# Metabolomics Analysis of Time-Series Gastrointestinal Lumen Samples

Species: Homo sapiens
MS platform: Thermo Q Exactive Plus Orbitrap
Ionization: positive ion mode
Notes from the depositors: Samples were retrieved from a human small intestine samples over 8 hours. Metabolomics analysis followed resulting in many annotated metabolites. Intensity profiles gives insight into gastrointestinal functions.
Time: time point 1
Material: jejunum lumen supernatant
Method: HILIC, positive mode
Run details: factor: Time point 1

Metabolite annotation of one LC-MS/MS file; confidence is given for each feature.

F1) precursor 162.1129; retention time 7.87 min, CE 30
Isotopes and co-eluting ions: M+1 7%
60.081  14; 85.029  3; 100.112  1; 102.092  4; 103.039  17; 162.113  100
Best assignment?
Composition C7H16NO3+; not identified further. Confidence 1.00.
Annotated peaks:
- m/z 60.081 C3H10N+
- m/z 85.029 C4H5O2+ (C3H11NO lost)
- m/z 100.112 C6H14N+ (CH2O3 lost)
- m/z 102.092 C5H12NO+ (C2H4O2 lost)
- m/z 103.039 C4H7O3+ (C3H9N lost)
- m/z 162.113 precursor

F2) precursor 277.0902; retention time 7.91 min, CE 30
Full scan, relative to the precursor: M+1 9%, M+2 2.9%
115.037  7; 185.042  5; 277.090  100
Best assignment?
Ion C9H18NaO8+, likely [M+Na]+ of C9H18O8; structure open. Confidence 1.00.
Annotated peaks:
- m/z 115.037 C3H8NaO3+
- m/z 185.042 C6H10NaO5+ (C3H8O3 lost)
- m/z 277.090 precursor
Candidates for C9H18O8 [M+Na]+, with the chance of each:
- OCC(O)COC1OC(CO)C(O)C(O)C1O: 0.43
- 2-(alpha-galactosyl)glycerol, OCC(CO)OC1OC(CO)C(O)C(O)C1O: 0.29
- not listed: 0.28

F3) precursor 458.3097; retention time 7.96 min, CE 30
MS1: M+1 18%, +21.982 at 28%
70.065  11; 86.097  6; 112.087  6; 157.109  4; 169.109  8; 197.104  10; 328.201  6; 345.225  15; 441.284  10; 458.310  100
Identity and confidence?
Ion C20H40N7O5+, likely [M+H]+ of C20H39N7O5; structure open. Confidence 0.90.
Annotated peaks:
- m/z 70.065 C4H8N+
- m/z 86.097 C5H12N+
- m/z 112.087 C5H10N3+
- m/z 157.109 C6H13N4O+
- m/z 169.109 C7H13N4O+
- m/z 197.104 C8H13N4O2+
- m/z 345.225 C14H29N6O4+
- m/z 441.284 C20H37N6O5+ (NH3 lost)
- m/z 458.310 precursor

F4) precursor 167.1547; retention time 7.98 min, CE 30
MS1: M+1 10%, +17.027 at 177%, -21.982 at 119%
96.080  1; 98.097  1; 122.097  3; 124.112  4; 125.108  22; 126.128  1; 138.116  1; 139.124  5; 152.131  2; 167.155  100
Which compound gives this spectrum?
Composition C10H19N2+; not identified further. Confidence 1.00.
Annotated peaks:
- m/z 122.097 C8H12N+ (C2H7N lost)
- m/z 124.112 C8H14N+ (C2H5N lost)
- m/z 125.108 C7H13N2+ (C3H6 lost)
- m/z 126.128 C8H16N+ (C2H3N lost)
- m/z 139.124 C8H15N2+ (C2H4 lost)
- m/z 167.155 precursor

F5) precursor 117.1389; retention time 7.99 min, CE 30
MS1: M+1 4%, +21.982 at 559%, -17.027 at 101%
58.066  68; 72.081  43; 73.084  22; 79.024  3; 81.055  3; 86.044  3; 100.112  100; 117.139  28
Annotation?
Ion C6H17N2+, likely [M+H]+ of C6H16N2; structure open. Confidence 0.98.
Annotated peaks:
- m/z 58.066 C3H8N+ (C3H9N lost)
- m/z 72.081 C4H10N+ (C2H7N lost)
- m/z 100.112 C6H14N+ (NH3 lost)
- m/z 117.139 precursor

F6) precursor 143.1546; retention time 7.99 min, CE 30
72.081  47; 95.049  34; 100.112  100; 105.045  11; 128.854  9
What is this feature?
Composition C8H19N2+; not identified further. Confidence 0.99.
Annotated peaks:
- m/z 72.081 C4H10N+ (C4H9N lost)
- m/z 100.112 C6H14N+ (C2H5N lost)

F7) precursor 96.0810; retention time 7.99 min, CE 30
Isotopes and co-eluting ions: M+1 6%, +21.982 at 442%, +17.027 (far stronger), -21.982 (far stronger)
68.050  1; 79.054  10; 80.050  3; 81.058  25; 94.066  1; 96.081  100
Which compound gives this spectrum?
Composition C6H10N+; not identified further. Confidence 1.00.
Annotated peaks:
- m/z 68.050 C4H6N+ (C2H4 lost)
- m/z 79.054 C6H7+ (NH3 lost)
- m/z 80.050 C5H6N+ (CH4 lost)
- m/z 96.081 precursor

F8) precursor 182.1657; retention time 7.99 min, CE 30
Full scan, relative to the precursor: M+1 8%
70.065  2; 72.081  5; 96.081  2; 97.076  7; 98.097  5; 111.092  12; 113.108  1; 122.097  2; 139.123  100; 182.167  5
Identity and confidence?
Ion C10H20N3+, likely [M+H]+ of C10H19N3; structure open. Confidence 0.82.
Annotated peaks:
- m/z 72.081 C4H10N+
- m/z 97.076 C5H9N2+ (C5H11N lost)
- m/z 98.097 C6H12N+ (C4H8N2 lost)
- m/z 111.092 C6H11N2+ (C4H9N lost)
- m/z 139.123 C8H15N2+ (C2H5N lost)
- m/z 182.167 precursor

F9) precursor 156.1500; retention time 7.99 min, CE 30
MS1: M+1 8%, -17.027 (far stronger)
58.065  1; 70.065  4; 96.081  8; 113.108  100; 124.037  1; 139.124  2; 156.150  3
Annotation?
Ion C8H18N3+, likely [M+H]+ of C8H17N3; structure open. Confidence 0.88.
Annotated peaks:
- m/z 70.065 C4H8N+ (C4H10N2 lost)
- m/z 96.081 C6H10N+ (C2H8N2 lost)
- m/z 113.108 C6H13N2+ (C2H5N lost)
- m/z 156.150 precursor
Candidates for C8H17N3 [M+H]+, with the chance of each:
- 1-[2-(aziridin-1-yl)ethyl]piperazine, C1CN(CCN2CC2)CCN1: 0.10
- not listed: 0.90

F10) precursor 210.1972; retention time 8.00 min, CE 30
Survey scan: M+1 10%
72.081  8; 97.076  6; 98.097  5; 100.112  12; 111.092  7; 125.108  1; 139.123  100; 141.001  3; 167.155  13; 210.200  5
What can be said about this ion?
Composition C12H24N3+; not identified further. Confidence 0.98.
Annotated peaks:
- m/z 72.081 C4H10N+
- m/z 97.076 C5H9N2+
- m/z 98.097 C6H12N+
- m/z 100.112 C6H14N+
- m/z 111.092 C6H11N2+ (C6H13N lost)
- m/z 139.123 C8H15N2+ (C4H9N lost)
- m/z 167.155 C10H19N2+ (C2H5N lost)

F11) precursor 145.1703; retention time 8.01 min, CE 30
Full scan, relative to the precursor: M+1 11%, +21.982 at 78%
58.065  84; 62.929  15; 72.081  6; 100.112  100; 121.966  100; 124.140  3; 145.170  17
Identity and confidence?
Ion C8H21N2+, likely [M+H]+ of C8H20N2; structure open. Confidence 0.99.
Annotated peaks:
- m/z 58.065 C3H8N+ (C5H13N lost)
- m/z 72.081 C4H10N+ (C4H11N lost)
- m/z 100.112 C6H14N+ (C2H7N lost)
- m/z 145.170 precursor
Candidates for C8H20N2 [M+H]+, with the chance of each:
- 1-N,1-N,3-N,3-N-tetramethylbutane-1,3-diamine, CC(CCN(C)C)N(C)C: 0.12
- 1-N,3-N-diethylbutane-1,3-diamine, CCNCCC(C)NCC: 0.03
- not listed: 0.85

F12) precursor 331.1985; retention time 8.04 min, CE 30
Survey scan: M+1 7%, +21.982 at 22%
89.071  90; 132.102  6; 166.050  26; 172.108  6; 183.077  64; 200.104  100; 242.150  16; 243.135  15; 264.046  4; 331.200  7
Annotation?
Ion C14H27N4O5+, likely [M+H]+ of C14H26N4O5; structure open. Confidence 0.97.
Annotated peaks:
- m/z 89.071 C3H9N2O+
- m/z 132.102 C6H14NO2+
- m/z 166.050 C8H8NO3+
- m/z 172.108 C7H14N3O2+
- m/z 183.077 C8H11N2O3+
- m/z 200.104 C8H14N3O3+
- m/z 242.150 C11H20N3O3+ (C3H7NO2 lost)
- m/z 243.135 C11H19N2O4+ (C3H8N2O lost)
- m/z 331.200 precursor

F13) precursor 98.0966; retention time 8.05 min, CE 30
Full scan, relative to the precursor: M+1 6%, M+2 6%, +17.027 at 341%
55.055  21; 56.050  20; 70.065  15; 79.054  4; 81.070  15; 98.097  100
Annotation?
Composition C6H12N+; not identified further. Confidence 1.00.
Annotated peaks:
- m/z 55.055 C4H7+ (C2H5N lost)
- m/z 56.050 C3H6N+ (C3H6 lost)
- m/z 70.065 C4H8N+ (C2H4 lost)
- m/z 81.070 C6H9+ (NH3 lost)
- m/z 98.097 precursor

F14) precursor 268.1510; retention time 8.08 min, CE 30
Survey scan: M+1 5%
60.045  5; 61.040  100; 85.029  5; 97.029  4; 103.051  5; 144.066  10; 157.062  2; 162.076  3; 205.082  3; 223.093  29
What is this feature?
Formula only (level 4): C9H21N3O6, [M+H]+.
Annotated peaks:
- m/z 60.045 C2H6NO+
- m/z 85.029 C4H5O2+
- m/z 103.051 C3H7N2O2+
- m/z 144.066 C6H10NO3+
- m/z 223.093 C7H15N2O6+ (C2H7N lost)

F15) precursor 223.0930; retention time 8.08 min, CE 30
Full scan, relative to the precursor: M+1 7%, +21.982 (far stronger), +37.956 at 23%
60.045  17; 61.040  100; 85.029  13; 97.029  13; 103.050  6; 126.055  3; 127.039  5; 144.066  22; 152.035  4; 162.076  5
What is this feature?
Composition C7H15N2O6+; not identified further. Likely class: Organooxygen compounds. Confidence 1.00. Co-elutes with F14, which gives this ion as a fragment: possibly formed in the source.
Annotated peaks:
- m/z 60.045 C2H6NO+
- m/z 85.029 C4H5O2+
- m/z 97.029 C5H5O2+
- m/z 103.050 C3H7N2O2+
- m/z 127.039 C6H7O3+ (CH8N2O3 lost)
- m/z 144.066 C6H10NO3+ (CH5NO3 lost)
- m/z 162.076 C6H12NO4+ (CH3NO2 lost)

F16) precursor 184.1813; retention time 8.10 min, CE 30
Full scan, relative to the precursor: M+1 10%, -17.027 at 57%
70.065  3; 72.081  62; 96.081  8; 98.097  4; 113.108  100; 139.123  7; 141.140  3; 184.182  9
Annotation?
Composition C10H22N3+; not identified further. Confidence 1.00.
Annotated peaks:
- m/z 72.081 C4H10N+
- m/z 96.081 C6H10N+ (C4H12N2 lost)
- m/z 98.097 C6H12N+ (C4H10N2 lost)
- m/z 113.108 C6H13N2+ (C4H9N lost)
- m/z 139.123 C8H15N2+ (C2H7N lost)
- m/z 184.182 precursor

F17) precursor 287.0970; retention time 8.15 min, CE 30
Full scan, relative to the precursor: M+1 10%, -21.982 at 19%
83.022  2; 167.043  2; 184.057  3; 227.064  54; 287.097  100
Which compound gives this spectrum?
Ion C8H16N4NaO6+, likely [M+Na]+ of C8H16N4O6; structure open. Confidence 0.98.
Annotated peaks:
- m/z 167.043 C5H8N2NaO3+
- m/z 184.057 C3H10N3O6+
- m/z 227.064 C7H12N2NaO5+ (CH4N2O lost)
- m/z 287.097 precursor
Candidates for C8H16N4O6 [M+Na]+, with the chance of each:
- NC(=O)NC1OC(CO)C(O)C(O)C1NC(N)=O (in silico): 0.11
- CN(N=O)C(=O)NC1OC(CO)C(O)C(O)C1N (in silico): 0.05
- not listed: 0.84

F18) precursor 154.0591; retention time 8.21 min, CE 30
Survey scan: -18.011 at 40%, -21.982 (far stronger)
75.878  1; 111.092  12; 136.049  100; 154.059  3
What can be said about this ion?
Composition C4H9N3NaO2+; not identified further. Confidence 0.99.
Annotated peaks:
- m/z 136.049 C4H7N3NaO+ (H2O lost)
- m/z 154.059 precursor
Candidates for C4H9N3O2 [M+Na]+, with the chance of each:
- Creatine, CN(CC(=O)O)C(=N)N: 0.16
- not listed: 0.84

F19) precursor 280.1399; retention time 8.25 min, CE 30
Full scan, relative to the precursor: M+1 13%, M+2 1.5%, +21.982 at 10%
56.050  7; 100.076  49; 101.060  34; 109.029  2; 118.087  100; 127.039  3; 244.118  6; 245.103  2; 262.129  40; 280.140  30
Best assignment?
Ion C11H22NO7+, likely [M+H]+ of C11H21NO7; structure open. Confidence 1.00.
Annotated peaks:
- m/z 56.050 C3H6N+
- m/z 100.076 C5H10NO+
- m/z 101.060 C5H9O2+
- m/z 118.087 C5H12NO2+
- m/z 244.118 C11H18NO5+ (2 H2O lost)
- m/z 262.129 C11H20NO6+ (H2O lost)
- m/z 280.140 precursor
Candidates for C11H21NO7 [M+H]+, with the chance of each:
- NCCCCC(=O)OCC1OC(O)C(O)C(O)C1O (in silico): 0.07
- NCCCCC(=O)OC1OC(CO)C(O)C(O)C1O (in silico): 0.03
- NCCCCC(=O)OC1C(O)OC(CO)C(O)C1O (in silico): 0.03
- not listed: 0.87

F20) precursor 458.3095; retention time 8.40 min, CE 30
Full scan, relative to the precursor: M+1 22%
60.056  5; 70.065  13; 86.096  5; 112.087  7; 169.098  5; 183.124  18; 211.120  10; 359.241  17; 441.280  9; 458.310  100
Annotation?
Ion C20H40N7O5+, likely [M+H]+ of C20H39N7O5; structure open. Confidence 0.98.
Annotated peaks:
- m/z 70.065 C4H8N+
- m/z 86.096 C5H12N+
- m/z 112.087 C5H10N3+
- m/z 169.098 C8H13N2O2+
- m/z 183.124 C8H15N4O+
- m/z 211.120 C9H15N4O2+
- m/z 359.241 C15H31N6O4+ (C5H9NO lost)
- m/z 458.310 precursor

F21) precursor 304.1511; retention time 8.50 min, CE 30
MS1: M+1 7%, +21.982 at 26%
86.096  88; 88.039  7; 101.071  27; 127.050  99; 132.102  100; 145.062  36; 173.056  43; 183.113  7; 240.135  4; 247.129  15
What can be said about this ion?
Ion C12H22N3O6+, likely [M+H]+ of C12H21N3O6; structure open. Confidence 0.97.
Annotated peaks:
- m/z 86.096 C5H12N+
- m/z 88.039 C3H6NO2+
- m/z 101.071 C4H9N2O+
- m/z 127.050 C5H7N2O2+
- m/z 132.102 C6H14NO2+
- m/z 145.062 C5H9N2O3+
- m/z 173.056 C6H9N2O4+
- m/z 183.113 C9H15N2O2+
- m/z 240.135 C11H18N3O3+ (CH2O2 + H2O lost)
- m/z 247.129 C10H19N2O5+ (C2H3NO lost)
Candidates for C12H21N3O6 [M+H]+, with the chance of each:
- Gly-Asp-Leu, CC(C)CC(NC(=O)C(CC(=O)O)NC(=O)CN)C(=O)O: 0.11
- Gly-Asp-Ile, CCC(C)C(NC(=O)C(CC(=O)O)NC(=O)CN)C(=O)O: 0.11
- not listed: 0.78

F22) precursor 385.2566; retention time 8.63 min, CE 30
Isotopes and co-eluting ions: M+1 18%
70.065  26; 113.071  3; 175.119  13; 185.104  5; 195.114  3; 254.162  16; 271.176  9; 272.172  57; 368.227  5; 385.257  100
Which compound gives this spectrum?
Ion C17H33N6O4+, likely [M+H]+ of C17H32N6O4; structure open. Confidence 0.99.
Annotated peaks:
- m/z 70.065 C4H8N+
- m/z 113.071 C5H9N2O+
- m/z 175.119 C6H15N4O2+
- m/z 185.104 C7H13N4O2+
- m/z 195.114 C10H15N2O2+
- m/z 254.162 C11H20N5O2+
- m/z 271.176 C12H23N4O3+
- m/z 272.172 C11H22N5O3+
- m/z 385.257 precursor

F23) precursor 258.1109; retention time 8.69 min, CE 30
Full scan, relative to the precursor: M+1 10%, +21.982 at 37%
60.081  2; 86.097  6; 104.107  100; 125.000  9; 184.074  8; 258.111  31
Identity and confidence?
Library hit: Glycero-3-phosphocholine; C8H21NO6P; [M]+; C[N+](C)(C)CCOP(=O)(O)OCC(O)CO. A positional isomer or stereoisomer could give the same spectrum.
Annotated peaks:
- m/z 60.081 C3H10N+
- m/z 86.097 C5H12N+
- m/z 104.107 C5H14NO+
- m/z 125.000 C2H6O4P+
- m/z 184.074 C5H15NO4P+ (C3H6O2 lost)
- m/z 258.111 precursor

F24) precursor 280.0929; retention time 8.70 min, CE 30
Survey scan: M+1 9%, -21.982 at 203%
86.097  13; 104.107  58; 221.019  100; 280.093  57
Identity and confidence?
[M+Na]+ of C8H20NO6P: Glycero-3-phosphocholine, C[N+](C)(C)CCOP(=O)([O-])OCC(O)CO. Confidence 0.98.
Annotated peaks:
- m/z 86.097 C5H12N+
- m/z 104.107 C5H14NO+ choline
- m/z 221.019 C5H11NaO6P+ (C3H9N lost)
- m/z 280.093 precursor
Candidates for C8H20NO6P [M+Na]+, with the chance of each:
- Glycero-3-phosphocholine, C[N+](C)(C)CCOP(=O)([O-])OCC(O)CO: 0.98
- not listed: 0.02

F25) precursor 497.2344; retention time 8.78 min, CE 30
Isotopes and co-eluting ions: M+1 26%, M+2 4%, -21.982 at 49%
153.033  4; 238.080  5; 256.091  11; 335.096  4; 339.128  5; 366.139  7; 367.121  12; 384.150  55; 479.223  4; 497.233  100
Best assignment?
Ion C19H34N6NaO8+, likely [M+Na]+ of C19H34N6O8; structure open. Confidence 0.95.
Annotated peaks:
- m/z 238.080 C8H13N3NaO4+
- m/z 256.091 C8H15N3NaO5+
- m/z 339.128 C12H20N4NaO6+
- m/z 366.139 C13H21N5NaO6+
- m/z 384.150 C13H23N5NaO7+
- m/z 479.223 C19H32N6NaO7+ (H2O lost)
- m/z 497.233 precursor

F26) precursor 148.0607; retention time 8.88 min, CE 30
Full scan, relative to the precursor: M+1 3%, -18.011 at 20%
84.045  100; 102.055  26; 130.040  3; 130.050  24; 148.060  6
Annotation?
[M+H]+ of C5H9NO4: glutamic acid, NC(CCC(=O)O)C(=O)O. Confidence 0.93.
Annotated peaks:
- m/z 84.045 C4H6NO+ (CH2O2 + H2O lost)
- m/z 102.055 C4H8NO2+ (CH2O2 lost)
- m/z 130.050 C5H8NO3+ (H2O lost)
- m/z 148.060 precursor
Candidates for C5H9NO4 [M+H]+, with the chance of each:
- glutamic acid, NC(CCC(=O)O)C(=O)O: 0.93
- not listed: 0.07

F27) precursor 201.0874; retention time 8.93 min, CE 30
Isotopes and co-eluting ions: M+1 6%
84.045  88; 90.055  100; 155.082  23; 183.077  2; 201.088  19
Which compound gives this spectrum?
Composition C8H13N2O4+; not identified further. Confidence 1.00.
Annotated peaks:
- m/z 84.045 C4H6NO+
- m/z 90.055 C3H8NO2+
- m/z 155.082 C7H11N2O2+ (CH2O2 lost)
- m/z 201.088 precursor

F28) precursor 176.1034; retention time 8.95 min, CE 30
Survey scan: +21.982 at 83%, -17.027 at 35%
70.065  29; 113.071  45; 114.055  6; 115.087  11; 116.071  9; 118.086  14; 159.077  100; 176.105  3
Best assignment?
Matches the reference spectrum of Citrulline. Formula C6H13N3O3, ion [M+H]+, structure NC(=O)NCCCC(N)C(=O)O.
Annotated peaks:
- m/z 70.065 C4H8N+
- m/z 113.071 C5H9N2O+ (CH5NO2 lost)
- m/z 114.055 C5H8NO2+ (CH6N2O lost)
- m/z 115.087 C5H11N2O+ (CH3NO2 lost)
- m/z 116.071 C5H10NO2+ (CH4N2O lost)
- m/z 118.086 C5H12NO2+ (CH2N2O lost)
- m/z 159.077 C6H11N2O3+ (NH3 lost)
- m/z 176.105 precursor

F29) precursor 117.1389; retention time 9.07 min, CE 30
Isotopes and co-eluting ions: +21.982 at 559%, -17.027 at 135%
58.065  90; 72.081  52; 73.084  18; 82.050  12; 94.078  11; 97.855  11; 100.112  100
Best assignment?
Ion C6H17N2+, likely [M+H]+ of C6H16N2; structure open. Confidence 0.98.
Annotated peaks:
- m/z 58.065 C3H8N+ (C3H9N lost)
- m/z 72.081 C4H10N+ (C2H7N lost)
- m/z 100.112 C6H14N+ (NH3 lost)

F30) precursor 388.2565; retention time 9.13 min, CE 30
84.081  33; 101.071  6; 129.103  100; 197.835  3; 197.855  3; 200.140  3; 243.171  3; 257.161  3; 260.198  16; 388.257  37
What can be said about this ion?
Ion C17H34N5O5+, likely [M+H]+ of C17H33N5O5; structure open. Confidence 0.98.
Annotated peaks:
- m/z 84.081 C5H10N+
- m/z 101.071 C4H9N2O+
- m/z 129.103 C6H13N2O+
- m/z 260.198 C12H26N3O3+
- m/z 388.257 precursor

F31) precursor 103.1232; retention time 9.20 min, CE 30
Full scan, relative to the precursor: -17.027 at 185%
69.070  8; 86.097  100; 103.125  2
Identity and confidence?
[M+H]+ of C5H14N2: Cadaverine, NCCCCCN. Confidence 0.91.
Annotated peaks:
- m/z 86.097 C5H12N+ (NH3 lost)
Candidates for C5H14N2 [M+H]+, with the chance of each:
- Cadaverine, NCCCCCN: 0.91
- not listed: 0.09

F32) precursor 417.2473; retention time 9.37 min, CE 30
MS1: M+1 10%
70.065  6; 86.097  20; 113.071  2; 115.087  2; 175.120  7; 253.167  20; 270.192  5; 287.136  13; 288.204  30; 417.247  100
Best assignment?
Ion C17H33N6O6+, likely [M+H]+ of C17H32N6O6; structure open. Confidence 1.00.
Annotated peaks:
- m/z 70.065 C4H8N+
- m/z 86.097 C5H12N+
- m/z 113.071 C5H9N2O+
- m/z 115.087 C5H11N2O+
- m/z 175.120 C6H15N4O2+
- m/z 253.167 C12H21N4O2+
- m/z 270.192 C12H24N5O2+
- m/z 287.136 C11H19N4O5+
- m/z 288.204 C12H26N5O3+
- m/z 417.247 precursor
Candidates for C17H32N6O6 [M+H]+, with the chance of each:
- Leu-Arg-Glu, CC(C)CC(N)C(=O)NC(CCCN=C(N)N)C(=O)NC(CCC(=O)O)C(=O)O: 0.10
- not listed: 0.90

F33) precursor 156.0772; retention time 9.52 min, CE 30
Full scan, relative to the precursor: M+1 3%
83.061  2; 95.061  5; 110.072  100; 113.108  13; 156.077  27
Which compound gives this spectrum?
[M+H]+ of C6H9N3O2: histidine, NC(Cc1c[nH]cn1)C(=O)O. Likely class: Carboxylic acids and derivatives. Confidence 0.92.
Annotated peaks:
- m/z 95.061 C5H7N2+ (CH3NO2 lost)
- m/z 110.072 C5H8N3+ histidine immonium
- m/z 156.077 precursor
Candidates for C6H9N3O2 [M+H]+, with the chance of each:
- histidine, NC(Cc1c[nH]cn1)C(=O)O: 0.92
- not listed: 0.08

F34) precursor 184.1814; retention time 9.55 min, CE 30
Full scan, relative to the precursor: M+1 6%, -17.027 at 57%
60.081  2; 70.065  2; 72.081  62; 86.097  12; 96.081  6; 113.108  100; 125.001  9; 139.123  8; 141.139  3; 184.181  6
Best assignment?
Composition C10H22N3+; not identified further. Confidence 1.00.
Annotated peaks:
- m/z 72.081 C4H10N+
- m/z 86.097 C5H12N+ (C5H10N2 lost)
- m/z 96.081 C6H10N+ (C4H12N2 lost)
- m/z 113.108 C6H13N2+ (C4H9N lost)
- m/z 139.123 C8H15N2+ (C2H7N lost)
- m/z 184.181 precursor

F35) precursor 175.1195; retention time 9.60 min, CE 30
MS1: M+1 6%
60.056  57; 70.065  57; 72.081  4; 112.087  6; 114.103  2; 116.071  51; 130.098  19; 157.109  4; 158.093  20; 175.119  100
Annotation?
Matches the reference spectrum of Arginine. Formula C6H14N4O2, ion [M+H]+, structure O=C(O)C(N)CCCNC(=N)N.
Annotated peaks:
- m/z 70.065 C4H8N+
- m/z 72.081 C4H10N+
- m/z 112.087 C5H10N3+ (CH5NO2 lost)
- m/z 114.103 C5H12N3+ (CH3NO2 lost)
- m/z 116.071 C5H10NO2+ (CH5N3 lost)
- m/z 130.098 C5H12N3O+ (CH3NO lost)
- m/z 157.109 C6H13N4O+ (H2O lost)
- m/z 158.093 C6H12N3O2+ (NH3 lost)
- m/z 175.119 precursor

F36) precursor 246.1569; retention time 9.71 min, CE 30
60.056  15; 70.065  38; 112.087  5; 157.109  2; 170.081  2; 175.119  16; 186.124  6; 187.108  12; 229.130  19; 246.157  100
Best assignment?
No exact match. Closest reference: 2-(2-amino-5-carbamimidamidopentanamido)-3-methylpentanoic acid, CCC(C)C(NC(=O)C(N)CCCN=C(N)N)C(=O)O ([M+H]+ 288.2030), shifted by -42.0470 (-C3H6). 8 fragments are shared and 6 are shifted. Likely C9H19N5O3, observed as [M+H]+. Treat the relationship as a lead only.
Annotated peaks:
- m/z 70.065 C4H8N+
- m/z 112.087 C5H10N3+
- m/z 157.109 C6H13N4O+ (C3H7NO2 lost)
- m/z 175.119 C6H15N4O2+ (C3H5NO lost)
- m/z 186.124 C8H16N3O2+ (CH4N2O lost)
- m/z 187.108 C8H15N2O3+ (CH5N3 lost)
- m/z 229.130 C9H17N4O3+ (NH3 lost)
- m/z 246.157 precursor

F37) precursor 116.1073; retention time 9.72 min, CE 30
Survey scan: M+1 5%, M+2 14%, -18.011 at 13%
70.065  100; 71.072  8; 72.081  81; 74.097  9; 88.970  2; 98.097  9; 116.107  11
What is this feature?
Composition C6H14NO+; not identified further. Confidence 1.00.
Annotated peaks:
- m/z 70.065 C4H8N+ (C2H6O lost)
- m/z 72.081 C4H10N+ (C2H4O lost)
- m/z 74.097 C4H12N+ (C2H2O lost)
- m/z 98.097 C6H12N+ (H2O lost)
- m/z 116.107 precursor

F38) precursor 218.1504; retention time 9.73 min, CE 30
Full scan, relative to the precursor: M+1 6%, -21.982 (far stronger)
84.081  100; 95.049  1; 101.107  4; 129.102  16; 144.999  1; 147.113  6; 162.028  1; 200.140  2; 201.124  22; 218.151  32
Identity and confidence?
Composition C9H20N3O3+; not identified further. Confidence 1.00.
Annotated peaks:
- m/z 84.081 C5H10N+
- m/z 101.107 C5H13N2+
- m/z 129.102 C6H13N2O+ (C3H7NO2 lost)
- m/z 147.113 C6H15N2O2+ (C3H5NO lost)
- m/z 201.124 C9H17N2O3+ (NH3 lost)
- m/z 218.151 precursor
